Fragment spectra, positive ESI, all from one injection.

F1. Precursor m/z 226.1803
(79.0550,71) = C6H7+, (81.0706,303) = C6H9+, (83.0863,251) = C6H11+, (93.0705,153) = C7H9+, (95.0861,295) = C7H11+,
(97.0654,76) = C6H9O+, (97.1018,168) = C7H13+, (100.0764,74) = C5H10NO+, (107.0861,216) = C8H11+, (109.1015,72) = C8H13+,
(111.0809,79) = C7H11O+, (114.0916,72) = C6H12NO+, (114.9569,81), (117.9802,95), (121.1016,176) = C9H13+,
(124.1124,91) = C8H14N+, (125.0964,51) = C8H13O+, (133.1013,51), (135.1176,53) = C10H15+ (loss of C3H9NO2), (138.1279,63) = C9H16N+ (loss of C4H8O2),
(161.9700,136), (163.1484,354) = C12H19+ (loss of CH5NO2), (173.1329,112) = C13H17+ (loss of 2 H2O + NH3), (180.1750,888) = C12H22N+ (loss of CH2O2), (181.1589,156) = C12H21O+ (loss of CH3NO),
(198.1854,93), (208.1697,201) = C13H22NO+ (loss of H2O), (226.1804,1000) = precursor
Call: Level 3: related to the [M+H-H2O]+ ion of Brassylic acid, O=C(O)CCCCCCCCCCCC(=O)O, with +HN -O (-0.9840 Da). 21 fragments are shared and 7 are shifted. Ion formula C13H24NO2+. The formula is firmer than the structure. It comes off at 5.0 min.

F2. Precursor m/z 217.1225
(77.0062,26), (83.0863,24) = C6H11+, (97.1020,33) = C7H13+, (105.0705,29) = C8H9+, (111.0446,110) = C6H7O2+,
(111.1174,24), (119.0859,41) = C9H11+ (loss of C5H6O2), (129.0704,26) = C10H9+ (loss of C4H8O2), (131.0857,29) = C10H11+ (loss of C4H6O2), (133.1014,26) = C10H13+ (loss of C4H4O2),
(142.0782,23) = C11H10+•, (143.0860,47) = C11H11+ (loss of C3H6O2), (145.1019,21) = C11H13+ (loss of C3H4O2), (147.0806,31) = C10H11O+ (loss of C4H6O), (156.0935,28) = C12H12+•,
(157.1015,149) = C12H13+ (loss of C2H4O2), (159.0807,22) = C11H11O+ (loss of C3H6O), (159.1174,29) = C12H15+ (loss of C2H2O2), (161.0960,37) = C11H13O+ (loss of C3H4O), (171.1171,121) = C13H15+ (loss of CH2O2),
(175.0761,36) = C11H11O2+ (loss of C3H6), (175.1121,40) = C12H15O+ (loss of C2H2O), (185.0964,28) = C13H13O+ (loss of CH4O), (189.0910,28) = C12H13O2+ (loss of C2H4), (189.1275,68) = C13H17O+ (loss of CO),
(199.1120,84) = C14H15O+ (loss of H2O), (199.1491,28), (217.1228,1000) = precursor
Call: Ion formula C14H17O2+; adduct and structure open. (p = 0.99). It comes off at 5.0 min.

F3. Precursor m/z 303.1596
(81.0705,159) = C6H9+, (95.0862,218) = C7H11+, (107.0860,147) = C8H11+, (109.1014,162) = C8H13+, (119.0855,173) = C9H11+,
(133.1014,238) = C10H13+, (135.0808,192) = C9H11O+, (137.0599,316) = C8H9O2+, (137.0964,294) = C9H13O+, (145.1012,157) = C11H13+,
(159.1168,171) = C12H15+, (161.0964,155) = C11H13O+, (165.0550,271) = C9H9O3+, (173.0971,157) = C12H13O+, (187.1122,159) = C13H15O+,
(201.0911,158) = C13H13O2+, (201.1278,172) = C14H17O+, (211.1119,158) = C15H15O+ (loss of C3H8O3), (215.1081,237) = C14H15O2+ (loss of C4H8O2), (229.1227,225) = C15H17O2+ (loss of C3H6O2),
(243.0660,344), (243.1016,279) = C15H15O3+ (loss of C3H8O), (243.1381,418) = C16H19O2+ (loss of C2H4O2), (257.1544,178) = C17H21O2+ (loss of CH2O2), (271.1335,225) = C17H19O3+ (loss of CH4O),
(285.1495,299) = C18H21O3+ (loss of H2O), (285.1856,196), (303.1595,1000) = precursor
Call: Ion formula C18H23O4+; adduct and structure open. (p = 0.99). It comes off at 5.1 min.

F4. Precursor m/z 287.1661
(81.0707,118) = C6H9+, (83.0498,319) = C5H7O+, (95.0860,159) = C7H11+, (105.0704,120) = C8H9+, (107.0861,113) = C8H11+,
(109.1019,119) = C8H13+, (119.0859,124) = C9H11+, (121.1018,112) = C9H13+, (133.1015,191) = C10H13+, (135.0805,143) = C9H11O+,
(137.0966,137) = C9H13O+, (149.0600,513) = C9H9O2+, (157.1011,145) = C12H13+, (163.0756,111) = C10H11O2+, (171.1172,149) = C13H15+,
(185.0965,119) = C13H13O+, (185.1329,136) = C14H17+, (199.1116,167) = C14H15O+ (loss of C4H8O2), (203.1075,155) = C13H15O2+ (loss of C5H8O), (213.0913,152) = C14H13O2+ (loss of C4H10O),
(213.1269,144), (227.1064,292), (227.1432,178) = C16H19O+ (loss of C2H4O2), (241.1590,272) = C17H21O+ (loss of CH2O2), (245.1535,227) = C16H21O2+ (loss of C2H2O),
(269.1167,125), (269.1543,155) = C18H21O2+ (loss of H2O), (287.1649,1000) = precursor
Call: Ion formula C18H23O3+; adduct and structure open. (p = 1.00). It comes off at 5.1 min.

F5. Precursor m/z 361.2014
(93.0706,230) = C7H9+, (95.0860,285) = C7H11+, (107.0860,296) = C8H11+, (109.1017,228) = C8H13+, (119.0861,231) = C9H11+,
(137.0962,256) = C9H13O+, (157.1017,232) = C12H13+, (199.1112,243), (201.0913,240) = C13H13O2+, (213.1270,258),
(227.1070,306) = C15H15O2+, (241.1221,396) = C16H17O2+, (241.1595,232) = C17H21O+, (255.1376,319), (255.1752,270) = C18H23O+,
(269.1178,306), (269.1544,265) = C18H21O2+ (loss of C3H8O3), (283.1341,312) = C18H19O3+ (loss of C3H10O2), (283.1703,462) = C19H23O2+ (loss of C2H6O3), (301.1444,519) = C18H21O4+ (loss of C3H8O),
(301.1804,335) = C19H25O3+ (loss of C2H4O2), (311.1649,366) = C20H23O3+ (loss of CH6O2), (315.1965,252) = C20H27O3+ (loss of CH2O2), (329.1387,390), (329.1754,516) = C20H25O4+ (loss of CH4O),
(343.1547,508), (343.1912,433) = C21H27O4+ (loss of H2O), (361.2012,1000) = precursor
Call: Ion formula C21H29O5+; adduct and structure open. (p = 1.00). It comes off at 5.1 min.

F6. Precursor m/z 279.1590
(81.0706,212) = C6H9+, (95.0860,250) = C7H11+, (105.0704,221) = C8H9+, (107.0862,206) = C8H11+, (119.0860,228) = C9H11+,
(121.1015,229) = C9H13+, (131.0858,335) = C10H11+, (145.1012,260) = C11H13+, (149.0965,270) = C10H13O+, (159.0807,366) = C11H11O+,
(159.1170,534) = C12H15+, (173.0965,213) = C12H13O+, (173.1327,489) = C13H17+, (177.0914,618) = C11H13O2+, (187.1117,313) = C13H15O+ (loss of C3H8O3),
(191.0705,229) = C11H11O3+ (loss of C5H12O), (191.1068,354) = C12H15O2+ (loss of C4H8O2), (201.1278,666) = C14H17O+ (loss of C2H6O3), (205.0864,295) = C12H13O3+ (loss of C4H10O), (205.1224,463) = C13H17O2+ (loss of C3H6O2),
(219.1022,719) = C13H15O3+ (loss of C3H8O), (219.1378,850) = C14H19O2+ (loss of C2H4O2), (229.1224,423) = C15H17O2+ (loss of CH6O2), (233.1538,323) = C15H21O2+ (loss of CH2O2), (247.1330,1000) = C15H19O3+ (loss of CH4O),
(261.1495,275) = C16H21O3+ (loss of H2O), (261.1843,223), (279.1593,634) = precursor
Call: Ion formula C16H23O4+; adduct and structure open. (p = 1.00). It comes off at 5.1 min.

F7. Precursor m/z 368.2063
(95.0862,302) = C7H11+, (119.0862,373) = C9H11+, (121.1017,354) = C9H13+, (133.1015,376) = C10H13+, (149.0966,330) = C10H13O+,
(157.1015,305) = C12H13+, (159.1173,334) = C12H15+, (213.1271,377), (231.1378,534) = C15H19O2+, (241.1228,457) = C16H17O2+,
(245.1178,331), (245.1536,404) = C16H21O2+, (247.1330,294) = C15H19O3+, (259.1336,459) = C16H19O3+, (273.1493,742) = C17H21O3+ (loss of C2H9NO3),
(273.1855,443) = C18H25O2+ (loss of CH5NO4), (287.1645,466) = C18H23O3+ (loss of CH7NO3), (287.2003,318), (291.1227,305) = C16H19O5+ (loss of C3H11NO), (291.1596,1000) = C17H23O4+ (loss of C2H7NO2),
(301.1439,616) = C18H21O4+ (loss of CH9NO2), (301.1799,326), (305.1751,432) = C18H25O4+ (loss of CH5NO2), (315.1966,403), (319.1546,968) = C18H23O5+ (loss of CH7NO),
(333.1694,937) = C19H25O5+ (loss of H2O + NH3), (333.2068,636), (351.1809,753) = C19H27O6+ (loss of NH3)
Call: Likely formula C19H26O6 ([M+NH4]+, ion C19H30NO6+). (p = 0.96). It comes off at 5.1 min.

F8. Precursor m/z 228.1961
(79.0550,60) = C6H7+, (81.0706,433) = C6H9+, (83.0862,355) = C6H11+, (85.0656,58) = C5H9O+, (91.0548,60) = C7H7+,
(93.0706,152) = C7H9+, (95.0861,1000) = C7H11+, (97.0653,103) = C6H9O+, (97.1018,264) = C7H13+, (105.0703,73) = C8H9+,
(107.0860,74) = C8H11+, (109.1016,627) = C8H13+, (111.0807,94) = C7H11O+, (119.0859,175) = C9H11+, (121.1015,60) = C9H13+,
(123.1172,100) = C9H15+, (125.0962,57) = C8H13O+, (133.1015,220) = C10H13+ (loss of C3H13NO2), (135.1171,55) = C10H15+ (loss of C3H11NO2), (137.0963,72),
(147.1171,131) = C11H15+ (loss of C2H11NO2), (149.1329,59) = C11H17+ (loss of C2H9NO2), (151.1482,113) = C11H19+ (loss of C2H7NO2), (163.9402,42), (175.1484,669) = C13H19+ (loss of 2 H2O + NH3),
(193.1589,254) = C13H21O+ (loss of H2O + NH3), (211.1691,71) = C13H23O2+ (loss of NH3), (228.1964,122) = precursor
Call: Ion formula C13H26NO2+; adduct and structure open. Class: Fatty Acyls. (p = 1.00). It comes off at 5.1 min.

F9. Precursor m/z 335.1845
(81.0705,335) = C6H9+, (95.0862,317) = C7H11+, (105.0702,283) = C8H9+, (107.0861,337) = C8H11+, (119.0858,353) = C9H11+,
(121.1016,362) = C9H13+, (145.1018,304) = C11H13+, (159.1172,435) = C12H15+, (173.0965,289) = C12H13O+, (183.1166,282) = C14H15+,
(201.0915,390) = C13H13O2+, (201.1276,375) = C14H17O+, (215.1075,387) = C14H15O2+, (215.1432,444) = C15H19O+, (229.1225,353) = C15H17O2+,
(243.1004,334), (243.1379,541) = C16H19O2+ (loss of C3H8O3), (257.1535,536) = C17H21O2+ (loss of C2H6O3), (261.1497,308) = C16H21O3+ (loss of C3H6O2), (275.1292,423) = C16H19O4+ (loss of C3H8O),
(275.1648,608) = C17H23O3+ (loss of C2H4O2), (285.1484,363) = C18H21O3+ (loss of CH6O2), (285.1853,316), (303.1238,323), (303.1599,869) = C18H23O4+ (loss of CH4O),
(317.1744,349), (317.2118,427), (335.1854,1000) = precursor
Call: Ion formula C19H27O5+; adduct and structure open. (p = 1.00). It comes off at 5.1 min.

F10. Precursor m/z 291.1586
(81.0706,258) = C6H9+, (95.0861,226) = C7H11+, (107.0861,224) = C8H11+, (109.1019,257) = C8H13+, (119.0858,281) = C9H11+,
(145.1010,237) = C11H13+, (153.0549,289) = C8H9O3+, (157.1016,307) = C12H13+, (171.1171,492) = C13H15+, (175.0760,228) = C11H11O2+,
(175.1122,236) = C12H15O+, (185.0966,235) = C13H13O+, (185.1323,249) = C14H17+, (189.0905,229), (189.1277,350) = C13H17O+,
(199.1117,329) = C14H15O+ (loss of C3H8O3), (203.1073,323) = C13H15O2+ (loss of C4H8O2), (213.1275,404) = C15H17O+ (loss of C2H6O3), (217.0867,343) = C13H13O3+ (loss of C4H10O), (217.1219,470),
(231.1023,545) = C14H15O3+ (loss of C3H8O), (231.1385,666) = C15H19O2+ (loss of C2H4O2), (249.1487,400) = C15H21O3+ (loss of C2H2O), (259.0975,226), (259.1331,742) = C16H19O3+ (loss of CH4O),
(273.1491,269) = C17H21O3+ (loss of H2O), (273.1857,420), (291.1592,1000) = precursor
Call: Ion formula C17H23O4+; adduct and structure open. (p = 1.00). It comes off at 5.1 min.

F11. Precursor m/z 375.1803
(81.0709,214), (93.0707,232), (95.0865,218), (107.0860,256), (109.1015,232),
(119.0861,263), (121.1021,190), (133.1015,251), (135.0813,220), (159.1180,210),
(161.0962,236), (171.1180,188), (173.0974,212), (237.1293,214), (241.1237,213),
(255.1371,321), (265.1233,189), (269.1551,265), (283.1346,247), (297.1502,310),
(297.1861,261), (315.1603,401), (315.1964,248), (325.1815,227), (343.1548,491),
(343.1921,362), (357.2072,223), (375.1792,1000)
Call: No confident match or formula. It comes off at 5.2 min.

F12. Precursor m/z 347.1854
(81.0706,254) = C6H9+, (93.0705,259) = C7H9+, (95.0862,237) = C7H11+, (107.0862,288) = C8H11+, (119.0862,305) = C9H11+,
(121.1013,258) = C9H13+, (133.1017,262) = C10H13+, (145.1012,318) = C11H13+, (157.1012,271) = C12H13+, (161.0960,235) = C11H13O+,
(185.1324,253) = C14H17+, (199.1119,326) = C14H15O+, (213.0921,234) = C14H13O2+, (213.1276,323) = C15H17O+, (227.1081,303) = C15H15O2+,
(227.1440,355) = C16H19O+, (241.1231,391) = C16H17O2+, (249.0758,392) = C13H13O5+ (loss of C7H14), (255.1388,357) = C17H19O2+ (loss of C3H8O3), (269.1540,373) = C18H21O2+ (loss of C2H6O3),
(287.1285,308) = C17H19O4+ (loss of C3H8O), (287.1645,421) = C18H23O3+ (loss of C2H4O2), (315.1233,237), (315.1594,603) = C19H23O4+ (loss of CH4O), (315.1961,268),
(329.1747,250) = C20H25O4+ (loss of H2O), (329.2085,263), (347.1851,1000) = precursor
Call: Ion formula C20H27O5+; adduct and structure open. (p = 1.00). It comes off at 5.2 min.

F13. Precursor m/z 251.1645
(93.0705,163) = C7H9+, (105.0705,177) = C8H9+, (107.0861,362) = C8H11+, (109.1018,214) = C8H13+, (119.0860,169) = C9H11+,
(121.1015,303) = C9H13+, (131.0857,294) = C10H11+, (133.1015,208) = C10H13+, (135.0807,518) = C9H11O+, (135.1171,205) = C10H15+,
(145.1013,300) = C11H13+, (149.0965,246) = C10H13O+, (149.1322,160) = C11H17+, (159.1169,357) = C12H15+ (loss of C3H8O3), (163.1122,323) = C11H15O+ (loss of C4H8O2),
(163.1484,233) = C12H19+ (loss of C3H4O3), (173.1328,516) = C13H17+ (loss of C2H6O3), (175.1120,166) = C12H15O+ (loss of C3H8O2), (177.0921,192) = C11H13O2+ (loss of C4H10O), (177.1276,332) = C12H17O+ (loss of C3H6O2),
(191.1078,392) = C12H15O2+ (loss of C3H8O), (191.1433,1000) = C13H19O+ (loss of C2H4O2), (201.1276,212) = C14H17O+ (loss of CH6O2), (205.1590,150) = C14H21O+ (loss of CH2O2), (219.1043,185),
(219.1383,753) = C14H19O2+ (loss of CH4O), (233.1536,420) = C15H21O2+ (loss of H2O), (251.1658,830) = precursor
Call: Likely formula C15H22O3 ([M+H]+, ion C15H23O3+). (p = 0.96). It comes off at 5.2 min.

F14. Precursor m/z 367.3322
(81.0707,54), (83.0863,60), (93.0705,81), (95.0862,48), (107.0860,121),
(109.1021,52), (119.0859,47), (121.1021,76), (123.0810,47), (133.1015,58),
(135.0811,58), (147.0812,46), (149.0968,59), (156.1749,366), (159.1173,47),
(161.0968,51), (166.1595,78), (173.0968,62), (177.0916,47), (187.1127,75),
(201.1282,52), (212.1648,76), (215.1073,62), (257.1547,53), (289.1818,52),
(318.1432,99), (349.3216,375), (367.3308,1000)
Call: Unassigned. It comes off at 5.2 min.

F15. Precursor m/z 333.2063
(81.0707,357) = C6H9+, (95.0862,366) = C7H11+, (107.0862,452) = C8H11+, (119.0861,323) = C9H11+, (121.1014,399) = C9H13+,
(123.1173,328) = C9H15+, (133.1017,351) = C10H13+, (145.1010,375) = C11H13+, (149.0967,357) = C10H13O+, (157.1012,489) = C12H13+,
(171.1169,593) = C13H15+, (185.0973,397) = C13H13O+, (185.1331,335) = C14H17+, (199.1116,433) = C14H15O+, (203.1076,337) = C13H15O2+,
(213.1280,538) = C15H17O+, (227.1070,401), (241.1220,551), (255.1379,577) = C17H19O2+ (loss of C3H10O2), (259.1331,500) = C16H19O3+ (loss of C4H10O),
(273.1495,668) = C17H21O3+ (loss of C3H8O), (273.1856,395) = C18H25O2+ (loss of C2H4O2), (287.2009,381) = C19H27O2+ (loss of CH2O2), (297.1848,390) = C20H25O2+ (loss of 2 H2O), (301.1443,805),
(301.1803,526) = C19H25O3+ (loss of CH4O), (315.1961,959) = C20H27O3+ (loss of H2O), (333.2059,1000) = precursor
Call: Ion formula C20H29O4+; adduct and structure open. (p = 1.00). It comes off at 5.2 min.

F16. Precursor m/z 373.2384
(219.1018,172) = C13H15O3+, (237.1123,1000) = C13H17O4+, (299.1646,23), (313.1800,22), (355.2280,27),
(373.2382,538) = precursor
Call: Best ion formula, uncertain: C23H33O4+. (p = 0.78). It comes off at 5.2 min.

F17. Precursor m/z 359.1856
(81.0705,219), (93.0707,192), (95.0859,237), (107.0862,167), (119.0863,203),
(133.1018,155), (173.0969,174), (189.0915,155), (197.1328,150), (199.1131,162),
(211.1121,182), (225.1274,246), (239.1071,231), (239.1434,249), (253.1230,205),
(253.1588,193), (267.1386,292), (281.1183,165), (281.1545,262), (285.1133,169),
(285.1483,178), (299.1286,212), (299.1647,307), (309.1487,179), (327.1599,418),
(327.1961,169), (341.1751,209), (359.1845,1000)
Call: No annotation. It comes off at 5.2 min.

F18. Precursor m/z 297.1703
(81.0706,1000) = C6H9+, (93.0705,337) = C7H9+, (95.0862,282) = C7H11+, (99.0811,346) = C6H11O+, (105.0703,309) = C8H9+,
(107.0860,414) = C8H11+, (109.0653,916) = C7H9O+, (109.1018,251) = C8H13+, (119.0859,273) = C9H11+, (121.1015,367) = C9H13+,
(127.0759,256) = C7H11O2+, (133.1015,259) = C10H13+, (135.1171,326) = C10H15+, (137.0599,313) = C8H9O2+, (141.0911,811) = C8H13O2+,
(145.1015,533) = C11H13+, (159.1169,567) = C12H15+, (163.1121,363) = C11H15O+, (173.0967,440), (174.1361,335),
(187.1120,774) = C13H15O+, (191.1073,312) = C12H15O2+, (205.1228,521) = C13H17O2+ (loss of C3H8O3), (215.1073,516) = C14H15O2+ (loss of C2H10O3), (219.1382,443) = C14H19O2+ (loss of C2H6O3),
(233.1171,332) = C14H17O3+ (loss of C2H8O2), (247.1328,402) = C15H19O3+ (loss of CH6O2), (265.1443,384) = C15H21O4+ (loss of CH4O)
Call: Ion formula C16H25O5+; adduct and structure open. (p = 1.00). It comes off at 5.3 min.

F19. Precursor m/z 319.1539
(81.0707,235) = C6H9+, (105.0702,202) = C8H9+, (107.0861,309) = C8H11+, (113.0603,238) = C6H9O2+, (119.0861,228) = C9H11+,
(121.1015,243) = C9H13+, (157.1015,254) = C12H13+, (171.1170,238) = C13H15+, (199.1128,243) = C14H15O+, (199.1487,216) = C15H19+,
(213.1281,333) = C15H17O+, (217.1228,275) = C14H17O2+, (227.1073,239) = C15H15O2+ (loss of C3H8O3), (227.1431,210) = C16H19O+ (loss of C2H4O4), (241.1230,310) = C16H17O2+ (loss of C2H6O3),
(241.1596,308) = C17H21O+ (loss of CH2O4), (245.1180,312) = C15H17O3+ (loss of C3H6O2), (245.1544,206) = C16H21O2+ (loss of C2H2O3), (259.1335,418) = C16H19O3+ (loss of C2H4O2), (259.1698,312),
(269.1552,223), (273.1512,216), (273.1863,309), (287.1291,298) = C17H19O4+ (loss of CH4O), (287.1660,416),
(301.1811,304), (301.2178,238), (319.1541,1000) = precursor
Call: Ion formula C18H23O5+; adduct and structure open. (p = 0.94). It comes off at 5.3 min.

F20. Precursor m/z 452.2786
(81.0707,133) = C6H9+, (93.0705,103) = C7H9+, (95.0863,165) = C7H11+, (97.0657,96) = C6H9O+, (105.0703,93) = C8H9+,
(107.0860,166) = C8H11+, (109.0657,89) = C7H9O+, (109.1019,140) = C8H13+, (119.0860,89) = C9H11+, (121.1018,176) = C9H13+,
(123.1175,76) = C9H15+, (133.1018,131) = C10H13+, (135.0806,77) = C9H11O+, (135.1174,80) = C10H15+, (145.1017,120) = C11H13+,
(149.0968,94) = C10H13O+, (171.1177,76) = C13H15+, (185.1331,73) = C14H17+, (187.1121,78) = C13H15O+, (205.0868,72) = C12H13O3+,
(311.2585,1000) = C19H35O3+, (325.1791,81) = C14H30O6P+, (343.1543,137), (343.1913,77), (385.2030,102),
(403.1729,96), (403.2184,155), (417.2278,108)
Call: lysophosphatidylethanolamine; LPE 16:1; C21H42NO7P; [M+H]+. It comes off at 5.3 min.

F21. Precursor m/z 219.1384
(81.0704,34), (91.0551,48) = C7H7+, (93.0703,51) = C7H9+, (95.0861,44) = C7H11+, (105.0705,89) = C8H9+,
(107.0859,59) = C8H11+, (117.0702,43) = C9H9+, (119.0858,175) = C9H11+, (121.1015,68) = C9H13+ (loss of C5H6O2), (131.0858,271) = C10H11+ (loss of C4H8O2),
(133.1012,63) = C10H13+ (loss of C4H6O2), (135.1167,31), (145.1014,369) = C11H13+ (loss of C3H6O2), (147.1169,52) = C11H15+ (loss of C3H4O2), (149.0964,33),
(158.1090,56), (159.0807,77) = C11H11O+ (loss of C3H8O), (159.1171,133) = C12H15+ (loss of C2H4O2), (161.1330,72) = C12H17+ (loss of C2H2O2), (163.0758,31),
(173.0966,38), (173.1328,1000) = C13H17+ (loss of CH2O2), (175.1484,33), (177.0914,57) = C11H13O2+ (loss of C3H6), (191.1435,168) = C13H19O+ (loss of CO),
(201.1270,66), (201.1644,80), (219.1383,689) = precursor
Call: Ion formula C14H19O2+; adduct and structure open. (p = 1.00). It comes off at 5.3 min.

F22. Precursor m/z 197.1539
(79.0549,13) = C6H7+, (81.0705,59) = C6H9+, (83.0498,32) = C5H7O+, (83.0863,42) = C6H11+, (85.0289,7) = C4H5O2+,
(85.0653,13) = C5H9O+, (93.0705,5), (95.0496,6) = C6H7O+, (95.0862,126) = C7H11+, (97.1018,46) = C7H13+,
(109.0653,61) = C7H9O+ (loss of C5H12O), (109.1016,50) = C8H13+ (loss of C4H8O2), (111.0442,7) = C6H7O2+ (loss of C6H14), (119.0858,6), (121.1016,6) = C9H13+ (loss of C3H8O2),
(123.0808,141) = C8H11O+ (loss of C4H10O), (123.1173,11) = C9H15+ (loss of C3H6O2), (126.0679,15), (127.0757,112) = C7H11O2+ (loss of C5H10), (135.1174,5),
(137.0598,10), (137.0961,12) = C9H13O+ (loss of C3H8O), (137.1324,6) = C10H17+ (loss of C2H4O2), (141.0911,47) = C8H13O2+ (loss of C4H8), (151.1483,62) = C11H19+ (loss of CH2O2),
(179.1067,8), (179.1425,9), (197.1539,1000) = precursor
Call: Ion formula C12H21O2+; adduct and structure open. (p = 1.00). It comes off at 5.4 min.

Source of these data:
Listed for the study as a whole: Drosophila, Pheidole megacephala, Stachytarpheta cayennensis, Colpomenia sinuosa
Instrument: Q Exactive
Run details: latitude and longitude as deposited: 21.63 N, 158.05 W; material: seawater dissolved organic matter; extract: methanol (100%); method: C18 reverse phase, positive mode, Q Exactive
Title: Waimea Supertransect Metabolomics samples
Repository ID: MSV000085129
